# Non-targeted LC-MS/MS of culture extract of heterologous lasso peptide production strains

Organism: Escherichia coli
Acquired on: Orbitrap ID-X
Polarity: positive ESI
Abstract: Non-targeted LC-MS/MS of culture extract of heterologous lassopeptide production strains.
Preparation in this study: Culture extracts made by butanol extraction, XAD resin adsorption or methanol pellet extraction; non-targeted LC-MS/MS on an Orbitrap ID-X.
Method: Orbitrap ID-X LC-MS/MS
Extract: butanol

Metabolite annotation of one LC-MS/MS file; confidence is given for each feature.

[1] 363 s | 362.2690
>40%: 91.0540 [C7H7+]. 10-40%: 270.2070 [C15H28NO3+ (loss of C7H8)] 270.2432 [C16H32NO2+ (loss of C6H4O)] 362.2685 [C22H36NO3+ (precursor)].
ID: Ion formula probably C22H36NO3+. (p = 0.77)

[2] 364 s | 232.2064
>40%: 91.0539 [C7H7+ (loss of C9H19N)]. 10-40%: 58.0649 [C3H8N+ (loss of C13H18)] 140.1431 [C9H18N+ (loss of C7H8)]. <10%: 232.2061 [C16H26N+ (precursor)].
ID: Composition C16H26N+; not identified further. (p = 1.00)

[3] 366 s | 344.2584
>40%: 91.0541 [C7H7+]. 10-40%: 252.1961 [C15H26NO2+ (loss of C7H8)] 344.2586 [C22H34NO2+ (precursor)]. <10%: 189.0221.
ID: Composition C22H34NO2+; not identified further. (p = 0.94)

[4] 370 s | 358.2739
>40%: 91.0540 [C7H7+]. 10-40%: 266.2117 [C16H28NO2+ (loss of C7H8)] 358.2747 [C23H36NO2+ (precursor)]. <10%: 226.8161 319.7774.
ID: Composition C23H36NO2+; not identified further. (p = 0.93).
Chance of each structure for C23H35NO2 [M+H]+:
  CCCCC(C)C=C1CN2CCCC2C(C)(OCc2ccccc2)C1O: 0.20
  other: 0.80

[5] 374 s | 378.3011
>40%: 91.0540 [C7H7+] 378.3018 [C23H40NO3+ (precursor)]. 10-40%: 286.2386.
ID: Composition C23H40NO3+; not identified further. (p = 1.00)

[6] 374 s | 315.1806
>40%: 121.0647 [C8H9O+ (loss of C8H18O5)]. 10-40%: 89.0595 [C4H9O2+] 93.0697 [C7H9+] 95.0490 [C6H7O+] 165.0912 [C10H13O2+ (loss of C6H14O4)]. <10%: 91.0541 [C7H7+] 103.0541 [C8H7+] 133.0859 [C6H13O3+ (loss of C10H14O3)].
ID: Composition C16H27O6+; not identified further. Likely class: Phenol ethers. (p = 1.00)

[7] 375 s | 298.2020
>40%: 108.0805 [C7H10N+ (loss of C9H18O4)] 152.0705 [C8H10NO2+ (loss of C8H18O2)]. 10-40%: 134.0600 [C8H8NO+ (loss of C8H20O3)] 136.0754 [C8H10NO+ (loss of C8H18O3)] 170.0811 [C8H12NO3+ (loss of C8H16O)]. <10%: 136.0617 224.1289.
ID: Composition C16H28NO4+; not identified further. (p = 0.99)

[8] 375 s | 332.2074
>40%: 91.0540 [C7H7+]. 10-40%: 121.0646 [C8H9O+] 240.1957 [C14H26NO2+ (loss of C2H4O4)]. <10%: 89.0595 [C4H9O2+] 93.0697 [C7H9+] 165.0907 [C10H13O2+ (loss of C6H17NO4)].
ID: Composition C16H30NO6+; not identified further. (p = 0.92)

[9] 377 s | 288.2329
>40%: 91.0540 [C7H7+ (loss of C12H23NO)]. 10-40%: 58.0650 [C3H8N+] 196.1698 [C12H22NO+ (loss of C7H8)] 288.2336 [C19H30NO+ (precursor)]. <10%: 84.0806 [C5H10N+] 153.1275 [C10H17O+ (loss of C9H13N)] 180.1746 [C12H22N+ (loss of C7H8O)].
ID: Composition C19H30NO+; not identified further. (p = 1.00)

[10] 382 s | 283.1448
>40%: 105.0333 [C7H5O+ (loss of C10H14N2O)] 162.0914 [C10H12NO+ (loss of C7H7NO)]. 10-40%: 161.1073 [C10H13N2+ (loss of C7H6O2)]. <10%: 58.0651 [C3H8N+] 89.0595 95.0491 [C6H7O+ (loss of C11H12N2O)].
ID: Ion C17H19N2O2+, likely [M+H]+ of C17H18N2O2; structure open. Likely class: Benzene and substituted derivatives. (p = 0.98).
Chance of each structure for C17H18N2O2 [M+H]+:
  N-(3-benzamidopropyl)benzamide, O=C(NCCCNC(=O)c1ccccc1)c1ccccc1: 0.15
  other: 0.85

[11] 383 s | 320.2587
>40%: 91.0541 [C7H7+]. 10-40%: 228.1959 [C13H26NO2+ (loss of C7H8)] 320.2582 [C20H34NO2+ (precursor)].
ID: Ion C20H34NO2+, likely [M]+ of C20H34NO2; structure open. Likely class: Benzene and substituted derivatives. (p = 0.94).
Chance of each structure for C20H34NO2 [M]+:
  C[N+](C)(CCCCCCCCCCC(=O)O)Cc1ccccc1 (in silico): 0.17
  other: 0.83

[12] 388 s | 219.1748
>40%: 203.1435 [C14H19O+ (loss of CH4)] 219.1750 [C15H23O+ (precursor)]. 10-40%: 119.0854 [C9H11+ (loss of C6H12O)] 121.1012 [C9H13+ (loss of C6H10O)] 133.1012 [C10H13+ (loss of C5H10O)]. <10%: 81.0695 [C6H9+ (loss of C9H14O)] 91.0543 [C7H7+ (loss of C8H16O)] 105.0699 [C8H9+ (loss of C7H14O)] 120.0810 161.1321 [C12H17+ (loss of C3H6O)].
ID: Precursor ion composition C15H23O+; no structure assigned.

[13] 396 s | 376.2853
>40%: 91.0540 [C7H7+]. 10-40%: 97.0648 [C6H9O+] 248.2010 [C16H26NO+ (loss of C7H12O2)] 286.2372 [C16H32NO3+ (loss of C7H6)]. <10%: 71.0491 [C4H7O+] 92.0575 150.0706 209.1712 218.7941 318.2080.
ID: Composition C23H38NO3+; not identified further. (p = 0.99).
Chance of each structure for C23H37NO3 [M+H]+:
  O=C(O)CCCCCCCCCCCCCCC(=O)NCc1ccccc1 (in silico): 0.15
  other: 0.85

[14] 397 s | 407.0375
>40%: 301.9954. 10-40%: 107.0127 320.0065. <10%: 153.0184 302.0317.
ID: Unassigned.

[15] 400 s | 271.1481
>40%: 61.0106 [C2H5S+] 181.1339 [C10H17N2O+ (loss of C3H6OS)]. 10-40%: 96.0681 137.0712 [C7H9N2O+ (loss of C6H14OS)] 153.1388 [C9H17N2+ (loss of C4H6O2S)] 177.1390 [C11H17N2+ (loss of C2H6O2S)] 180.1261 [C10H16N2O+•] 271.1485 [C13H23N2O2S+ (precursor)]. <10%: 97.0760 [C5H9N2+ (loss of C8H14O2S)] 205.1341 [C12H17N2O+ (loss of CH6OS)].
ID: Level 4: C13H22N2O2S | [M+H]+.

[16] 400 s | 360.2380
>40%: 144.0655 [C6H10NO3+]. 10-40%: 91.0540 [C7H7+] 96.0442 [C5H6NO+] 126.0548 [C6H8NO2+] 294.2074. <10%: 71.0489 [C4H7O+] 84.0442 [C4H6NO+] 98.0598 [C5H8NO+] 109.0281 [C6H5O2+] 268.2276 [C16H30NO2+ (loss of C2H4O4)].
ID: Composition C18H34NO6+; not identified further. (p = 1.00)

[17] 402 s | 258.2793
>40%: 69.0697 [C5H9+ (loss of C11H27NO)]. 10-40%: 55.0541 [C4H7+] 58.0650 [C3H8N+] 111.1167 [C8H15+ (loss of C8H21NO)] 112.1119 [C7H14N+ (loss of C9H22O)] 139.1117 157.1223 184.1697 240.2690 [C16H34N+ (loss of H2O)] 258.2798 [C16H36NO+ (precursor)].
ID: Ion C16H36NO+, likely [M+H]+ of C16H35NO; structure open. (p = 0.95)

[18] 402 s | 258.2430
>40%: 69.0696 [C5H9+ (loss of C10H23NO2)]. 10-40%: 55.0541 [C4H7+] 58.0649 [C3H8N+] 111.1166 [C8H15+ (loss of C7H17NO2)] 112.1118 [C7H14N+ (loss of C8H18O2)] 139.1116 [C9H15O+ (loss of C6H17NO)] 157.1223 [C9H17O2+ (loss of C6H15N)] 184.1696 [C11H22NO+ (loss of C4H10O)] 258.2436 [C15H32NO2+ (precursor)]. <10%: 240.2689.
ID: Ion C15H32NO2+, likely [M+H]+ of C15H31NO2; structure open. (p = 0.92)

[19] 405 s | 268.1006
>40%: 96.0806 [C6H10N+ (loss of C7H8O3S)]. 10-40%: 69.0697 [C5H9+ (loss of C8H9NO3S)] 91.0540 [C7H7+ (loss of C6H11NO3S)] 109.0646 [C7H9O+ (loss of C6H9NO2S)]. <10%: 55.0541 [C4H7+] 79.0541 [C6H7+ (loss of C7H11NO3S)] 136.0618.
ID: Ion C13H18NO3S+, likely [M+H]+ of C13H17NO3S; structure open. Likely class: Benzene and substituted derivatives. (p = 0.98).
Chance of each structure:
  5-cyanopentyl 4-methylbenzenesulfonate, Cc1ccc(S(=O)(=O)OCCCCCC#N)cc1 as [M+H]+: 0.30
  (cyclohexylideneamino) 4-methylbenzenesulfonate, Cc1ccc(S(=O)(=O)ON=C2CCCCC2)cc1 as [M+H]+: 0.07
  6-[(4-methylphenyl)sulfonylamino]hexanoic acid, Cc1ccc(S(=O)(=O)NCCCCCC(=O)O)cc1 as [M+H-H2O]+: 0.03
  other: 0.60

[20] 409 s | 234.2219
>40%: 91.0546 [C7H7+ (loss of C9H21N)]. 10-40%: 58.0654 [C3H8N+ (loss of C13H20)] 142.1600 234.2238 [C16H28N+ (precursor)].
ID: Ion C16H28N+, likely [M+H]+ of C16H27N; structure open. Likely class: Benzene and substituted derivatives. (p = 0.94)
